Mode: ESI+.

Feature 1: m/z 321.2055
81.0700: 672 C6H9+
83.0492: 636 C5H7O+
93.0699: 396 C7H9+
107.0491: 406 C7H7O+
111.0440: 999 C6H7O2+
135.0804: 503 C9H11O+
161.0961: 485 C11H13O+
261.1845: 762 C17H25O2+
289.1792: 700 C18H25O3+
303.1947: 384 C19H27O3+
Interpretation: The ion is C19H29O4+. Confidence 1.00. Observed at 258 s.

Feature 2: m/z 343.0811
93.0699: 96 C7H9+
107.0855: 124
231.0651: 330 C13H11O4+
259.0598: 575 C14H11O5+
273.0754: 103 C15H13O5+
283.0596: 288 C16H11O5+
301.0700: 999 C16H13O6+
325.0702: 133 C18H13O6+
328.0574: 436 C17H12O7+•
343.0814: 972 C18H15O7+ (precursor)
Interpretation: The ion is C18H15O7+. Confidence 1.00. Observed at 254 s.

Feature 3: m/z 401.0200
230.0573: 122 C13H10O4+•
231.0651: 71 C13H11O4+
258.0520: 532 C14H10O5+•
277.0258: 101 C14H10ClO4+
305.0205: 66 C15H10ClO5+
333.0156: 115 C16H10ClO6+
340.9980: 999 C15H11Cl2O5+
342.0014: 75
368.9928: 240 C16H11Cl2O6+
401.0191: 168 C17H15Cl2O7+ (precursor)
Interpretation: Likely formula C17H14Cl2O7 ([M+H]+, ion C17H15Cl2O7+). Confidence 0.95. Observed at 255 s.

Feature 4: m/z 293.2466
67.0546: 618 C5H7+
81.0700: 999 C6H9+
93.0699: 282 C7H9+
95.0855: 947 C7H11+
107.0855: 258 C8H11+
109.1012: 457 C8H13+
121.1012: 227 C9H13+
123.1169: 254 C9H15+
275.2004: 388
293.2470: 273 C19H33O2+ (precursor)
Interpretation: The ion is C19H33O2+. Likely class: Fatty Acyls. Confidence 1.00. Observed at 261 s.

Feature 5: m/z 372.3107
67.0546: 550 C5H7+
81.0700: 927 C6H9+
89.0597: 999
93.0699: 730 C7H9+
95.0855: 848 C7H11+
107.0856: 642 C8H11+
109.1009: 510 C8H13+
121.1012: 595 C9H13+
133.0857: 501
340.0947: 960
Interpretation: Likely formula C21H38O4 ([M+NH4]+, ion C21H42NO4+). Confidence 0.93. Observed at 258 s.

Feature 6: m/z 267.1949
79.0544: 598 C6H7+
81.0700: 581 C6H9+
91.0542: 546 C7H7+
93.0699: 950 C7H9+
95.0855: 539 C7H11+
107.0855: 633 C8H11+
117.0698: 626 C9H9+
121.1012: 999 C9H13+
131.0855: 673 C10H11+
235.1692: 607 C15H23O2+
Interpretation: The ion is C16H27O3+. Confidence 1.00. Observed at 262 s.

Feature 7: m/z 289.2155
91.0542: 266 C7H7+
105.0699: 422 C8H9+
119.0855: 462 C9H11+
133.1011: 465 C10H13+
145.1012: 406 C11H13+
147.1169: 513 C11H15+
159.1169: 266 C12H15+
239.1792: 206 C18H23+
257.1899: 391 C18H25O+
289.2155: 999 C19H29O2+ (precursor)
Interpretation: The ion is C19H29O2+. Confidence 1.00. Observed at 255 s.

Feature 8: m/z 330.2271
81.0700: 81 C6H9+
107.0855: 102 C8H11+
137.0597: 520 C8H9O2+
185.1323: 55 C14H17+
203.1432: 92 C14H19O+
213.1273: 75 C15H17O+
221.1537: 70 C14H21O2+
249.1483: 411 C15H21O3+
267.1587: 999 C15H23O4+
281.1743: 147 C16H25O4+
Interpretation: Likely formula C17H28O5 ([M+NH4]+, ion C17H32NO5+). Confidence 0.96. Observed at 254 s.
Chance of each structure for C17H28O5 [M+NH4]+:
methyl 9-(2-methoxy-3,4-dimethyl-5-oxofuran-2-yl)nonanoate, COC(=O)CCCCCCCCC1(OC)OC(=O)C(C)=C1C, p=30%
dimethyl 2-(2-oxocyclododecyl)propanedioate, COC(=O)C(C(=O)OC)C1CCCCCCCCCCC1=O, p=8%
not listed, p=62%

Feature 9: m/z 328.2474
55.0183: 337 C3H3O+
55.0547: 201 C4H7+
81.0700: 213 C6H9+
95.0855: 188 C7H11+
109.1012: 162 C8H13+
125.0961: 999 C8H13O+
133.1012: 175 C10H13+
151.1118: 216 C10H15O+
275.2001: 249 C18H27O2+
293.2105: 291 C18H29O3+
Interpretation: Likely formula C18H30O4 ([M+NH4]+, ion C18H34NO4+). Confidence 0.98. Observed at 256 s.

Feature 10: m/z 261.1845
95.0855: 438 C7H11+
105.0699: 275 C8H9+
119.0855: 363 C9H11+
131.0855: 336 C10H11+
145.1011: 435 C11H13+
169.1012: 428
187.1481: 999 C14H19+
211.1482: 486 C16H19+
229.1587: 654 C16H21O+
261.1846: 552 C17H25O2+ (precursor)
Interpretation: The ion is C17H25O2+. Confidence 1.00. Observed at 253 s.

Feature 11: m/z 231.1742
105.0699: 112 C8H9+
133.1012: 91 C10H13+
145.1015: 73 C11H13+
147.0804: 267 C10H11O+
147.1170: 177 C11H15+
157.1017: 72 C12H13+
171.1168: 84 C13H15+
187.1481: 72 C14H19+
213.1638: 195 C16H21+
231.1744: 999 C16H23O+ (precursor)
Interpretation: The ion is C16H23O+. Confidence 1.00. Observed at 252 s.

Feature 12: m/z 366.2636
81.0700: 590 C6H9+
83.0492: 518 C5H7O+
93.0699: 388 C7H9+
95.0855: 459 C7H11+
111.0441: 999 C6H7O2+
154.1228: 489 C9H16NO+
261.1847: 716 C17H25O2+
271.1689: 437 C18H23O2+
289.1795: 972 C18H25O3+
303.1946: 899 C19H27O3+
Interpretation: The ion is C21H36NO4+. Confidence 0.94. Observed at 259 s.

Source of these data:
Source given for the study: environmental samples
MS platform: Q Exactive
Preparation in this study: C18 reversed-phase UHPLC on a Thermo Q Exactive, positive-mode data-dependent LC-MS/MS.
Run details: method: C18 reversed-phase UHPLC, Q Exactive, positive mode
Dataset: EMP 500 Metabolomics
Tags: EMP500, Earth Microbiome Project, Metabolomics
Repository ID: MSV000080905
